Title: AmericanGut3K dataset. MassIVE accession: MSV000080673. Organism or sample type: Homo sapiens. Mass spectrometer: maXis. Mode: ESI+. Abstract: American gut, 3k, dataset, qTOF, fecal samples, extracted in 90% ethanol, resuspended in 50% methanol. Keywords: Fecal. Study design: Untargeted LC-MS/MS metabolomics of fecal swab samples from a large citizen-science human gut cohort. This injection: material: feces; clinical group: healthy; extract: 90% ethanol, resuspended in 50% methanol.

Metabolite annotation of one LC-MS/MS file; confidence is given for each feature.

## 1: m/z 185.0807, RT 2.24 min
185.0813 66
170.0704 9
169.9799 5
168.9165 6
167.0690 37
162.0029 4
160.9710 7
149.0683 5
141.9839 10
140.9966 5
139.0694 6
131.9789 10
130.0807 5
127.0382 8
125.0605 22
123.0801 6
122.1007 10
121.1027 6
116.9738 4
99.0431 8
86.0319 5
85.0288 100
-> Ion C9H13O4+, likely [M+H]+ of C9H12O4; structure open. Confidence 0.93.
Candidates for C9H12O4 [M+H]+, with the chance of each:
2-(2,6-dimethyl-4-oxo-3H-pyran-2-yl)acetic acid, CC1=CC(=O)CC(C)(CC(=O)O)O1 0.26
methyl 2,6-dimethyl-4-oxo-3H-pyran-2-carboxylate, COC(=O)C1(C)CC(=O)C=C(C)O1 0.10
2,6-dimethyl-2-(2-oxopropyl)-1,3-dioxin-4-one, CC(=O)CC1(C)OC(=O)C=C(C)O1 0.08
not listed 0.56
Annotated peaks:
85.0288 C4H5O2+ (loss of C5H8O2)
99.0431 C5H7O2+ (loss of C4H6O2)
123.0801 C8H11O+ (loss of CH2O3)
125.0605 C7H9O2+ (loss of C2H4O2)
127.0382 C6H7O3+ (loss of C3H6O)
167.0690 C9H11O3+ (loss of H2O)
185.0813 C9H13O4+ (precursor)

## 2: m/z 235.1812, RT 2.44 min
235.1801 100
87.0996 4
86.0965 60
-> Ion C14H23N2O+, likely [M+H]+ of C14H22N2O; structure open. Confidence 0.99.
Annotated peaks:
86.0965 C5H12N+ (loss of C9H11NO)
235.1801 C14H23N2O+ (precursor)

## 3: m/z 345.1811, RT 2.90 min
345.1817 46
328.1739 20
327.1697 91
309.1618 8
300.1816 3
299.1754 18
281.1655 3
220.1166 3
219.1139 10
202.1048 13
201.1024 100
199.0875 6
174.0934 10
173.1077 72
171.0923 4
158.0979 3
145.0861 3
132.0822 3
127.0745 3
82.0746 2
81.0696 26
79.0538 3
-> Ion C19H25N2O4+, likely [M+H]+ of C19H24N2O4; structure open. Confidence 0.95.
Annotated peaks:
81.0696 C6H9+
171.0923 C11H11N2+ (loss of C8H14O4)
173.1077 C11H13N2+ (loss of C8H12O4)
201.1024 C12H13N2O+ (loss of C7H12O3)
299.1754 C18H23N2O2+ (loss of CH2O2)
327.1697 C19H23N2O3+ (loss of H2O)
345.1817 C19H25N2O4+ (precursor)
